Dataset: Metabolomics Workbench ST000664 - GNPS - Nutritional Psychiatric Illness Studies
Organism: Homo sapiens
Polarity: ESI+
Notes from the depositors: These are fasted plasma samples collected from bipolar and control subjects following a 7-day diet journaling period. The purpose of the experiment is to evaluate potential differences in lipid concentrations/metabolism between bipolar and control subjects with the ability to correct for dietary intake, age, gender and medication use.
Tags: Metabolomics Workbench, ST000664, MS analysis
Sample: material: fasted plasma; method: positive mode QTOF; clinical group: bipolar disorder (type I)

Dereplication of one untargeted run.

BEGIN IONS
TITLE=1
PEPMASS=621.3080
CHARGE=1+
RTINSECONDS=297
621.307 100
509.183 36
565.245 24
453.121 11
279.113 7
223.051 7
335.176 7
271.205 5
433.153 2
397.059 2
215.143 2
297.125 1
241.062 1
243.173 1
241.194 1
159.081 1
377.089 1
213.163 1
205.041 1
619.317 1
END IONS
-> Fragments: 565.245 C29H43O7P2+, 509.183 C25H35O7P2+, 453.121 C21H27O7P2+. Likely formula C33H50O7P2 ([M+H]+, ion C33H51O7P2+).
Chance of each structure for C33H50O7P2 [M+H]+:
  CC(C)(C)c1ccc(OP2OCC3(CO2)COP(=O)(Oc2ccc(C(C)(C)C)cc2C(C)(C)C)OC3)c(C(C)(C)C)c1: 0.30
  CC(C)(C)c1ccc(OP2(=O)OCC3(CO2)COP(=O)(c2ccc(C(C)(C)C)cc2C(C)(C)C)OC3)c(C(C)(C)C)c1 (in silico): 0.04
  none of these: 0.66

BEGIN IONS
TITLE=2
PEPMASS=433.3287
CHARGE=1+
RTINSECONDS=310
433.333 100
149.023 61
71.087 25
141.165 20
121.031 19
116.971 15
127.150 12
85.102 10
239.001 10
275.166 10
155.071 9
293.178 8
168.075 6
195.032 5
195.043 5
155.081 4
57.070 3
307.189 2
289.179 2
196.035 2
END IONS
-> Main product ions: 275.166 C17H23O3+, 149.023 C8H5O3+, 85.102 C6H13+, 71.087 C5H11+. Likely formula C27H44O4 ([M+H]+, ion C27H45O4+).
Chance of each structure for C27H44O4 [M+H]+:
  2-O-decyl 1-O-nonyl benzene-1,2-dicarboxylate, CCCCCCCCCCOC(=O)c1ccccc1C(=O)OCCCCCCCCC: 0.11
  none of these: 0.89

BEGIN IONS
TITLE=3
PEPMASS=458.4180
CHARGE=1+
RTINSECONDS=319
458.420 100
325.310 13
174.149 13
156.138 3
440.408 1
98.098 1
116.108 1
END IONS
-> Main product ions: 440.408 C27H54NO3+, 325.310 C21H41O2+, 174.149 C9H20NO2+, 156.138 C9H18NO+, 116.108 C6H14NO+. Likely formula C27H55NO4 ([M+H]+, ion C27H56NO4+). Likely class: Fatty Acyls.
Chance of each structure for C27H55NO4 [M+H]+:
  CCCCCCCCCCCCCCCCCC(=O)OC(C)CN(CC(C)O)CC(C)O (in silico): 0.10
  none of these: 0.90

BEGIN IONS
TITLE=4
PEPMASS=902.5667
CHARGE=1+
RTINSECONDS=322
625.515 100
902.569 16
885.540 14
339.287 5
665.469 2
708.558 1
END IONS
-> Level 3: PI 38:5 | C47H81O13P | [M+NH4]+. Sum composition; the individual chains are not resolved.

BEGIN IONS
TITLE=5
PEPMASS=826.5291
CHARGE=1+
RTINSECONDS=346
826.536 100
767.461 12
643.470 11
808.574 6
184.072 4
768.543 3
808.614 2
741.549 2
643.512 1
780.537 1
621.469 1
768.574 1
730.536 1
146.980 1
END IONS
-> Likely formula C46H78NO8P ([M+Na]+, ion C46H78NNaO8P+).

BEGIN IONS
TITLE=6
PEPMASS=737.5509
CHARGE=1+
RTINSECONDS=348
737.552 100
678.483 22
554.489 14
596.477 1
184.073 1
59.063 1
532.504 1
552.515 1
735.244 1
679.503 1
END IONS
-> Likely formula C40H79N2O6P ([M+Na]+, ion C40H79N2NaO6P+).

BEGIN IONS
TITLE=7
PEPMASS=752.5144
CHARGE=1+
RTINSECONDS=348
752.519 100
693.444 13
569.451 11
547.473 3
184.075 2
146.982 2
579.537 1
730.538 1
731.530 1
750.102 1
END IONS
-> Peaks explained: 693.444 C37H67NaO8P+, 184.075 C12H10NO+, 146.982 C2H5NaO4P+. Likely formula C40H76NO8P ([M+Na]+, ion C40H76NNaO8P+).

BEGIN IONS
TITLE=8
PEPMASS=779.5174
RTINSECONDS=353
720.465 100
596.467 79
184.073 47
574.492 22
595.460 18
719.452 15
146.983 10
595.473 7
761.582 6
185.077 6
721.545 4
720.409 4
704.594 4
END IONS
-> Not annotated.

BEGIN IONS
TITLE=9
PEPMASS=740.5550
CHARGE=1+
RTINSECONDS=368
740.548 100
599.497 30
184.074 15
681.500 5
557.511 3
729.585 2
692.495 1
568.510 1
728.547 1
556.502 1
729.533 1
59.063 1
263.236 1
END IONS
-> Level 3: PC O-34:4 | C42H78NO7P | [M+H]+. Only the total of carbons and double bonds is known.

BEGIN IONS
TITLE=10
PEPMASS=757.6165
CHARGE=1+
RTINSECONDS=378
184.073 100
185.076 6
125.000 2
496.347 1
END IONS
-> Likely formula C43H85N2O6P ([M+H]+, ion C43H86N2O6P+). Likely class: Sphingolipids.

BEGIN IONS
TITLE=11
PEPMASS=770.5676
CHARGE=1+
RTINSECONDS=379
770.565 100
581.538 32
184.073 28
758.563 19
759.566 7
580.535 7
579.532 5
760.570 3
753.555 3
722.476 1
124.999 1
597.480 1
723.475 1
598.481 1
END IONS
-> Fragments: 579.532 C37H71O4+, 184.073 C5H15NO4P+. The ion is best explained as C43H81NO8P+.

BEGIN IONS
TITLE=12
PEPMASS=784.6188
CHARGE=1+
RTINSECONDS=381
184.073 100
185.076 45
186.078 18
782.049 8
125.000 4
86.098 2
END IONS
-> Assigned ions: 184.073 C5H15NO4P+, 125.000 C2H6O4P+. Ion formula C45H87NO7P+; adduct and structure open. Likely class: Glycerophospholipids.

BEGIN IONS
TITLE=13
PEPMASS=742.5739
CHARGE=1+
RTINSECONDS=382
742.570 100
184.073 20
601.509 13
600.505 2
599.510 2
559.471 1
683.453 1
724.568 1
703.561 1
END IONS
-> ether phosphatidylcholine; PC O-34:3; C42H80NO7P; [M+H]+. Sum composition; the individual chains are not resolved.

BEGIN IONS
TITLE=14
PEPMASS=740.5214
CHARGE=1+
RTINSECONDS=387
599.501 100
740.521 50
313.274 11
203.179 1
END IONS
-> Ion formula C41H75NO8P+; adduct and structure open. Likely class: Glycerophospholipids.

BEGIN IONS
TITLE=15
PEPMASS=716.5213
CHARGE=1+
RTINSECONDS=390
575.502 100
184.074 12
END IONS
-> Fragments: 575.502 C37H67O4+, 184.074 C5H15NO4P+. Ion formula C39H75NO8P+; adduct and structure open.

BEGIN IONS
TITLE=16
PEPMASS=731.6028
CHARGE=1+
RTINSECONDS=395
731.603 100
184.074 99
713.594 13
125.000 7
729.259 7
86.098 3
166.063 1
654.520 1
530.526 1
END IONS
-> Peaks explained: 713.594 C41H82N2O5P+, 184.074 C5H15NO4P+, 125.000 C2H6O4P+. SM 36:1;O2, C41H83N2O6P, [M+H]+; sphingomyelin by its class-specific fragments. Sum composition; the individual chains are not resolved.

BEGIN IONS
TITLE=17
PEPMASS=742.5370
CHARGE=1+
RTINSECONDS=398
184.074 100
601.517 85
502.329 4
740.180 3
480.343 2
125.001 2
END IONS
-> Fragment formulas: 601.517 C39H69O4+, 184.074 C5H15NO4P+. Ion formula C41H77NO8P+; adduct and structure open.

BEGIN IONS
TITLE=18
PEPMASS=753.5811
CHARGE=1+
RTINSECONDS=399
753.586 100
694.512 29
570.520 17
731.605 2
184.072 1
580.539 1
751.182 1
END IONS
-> [M+Na]+ of SM 36:1;O2, C41H83N2O6P.
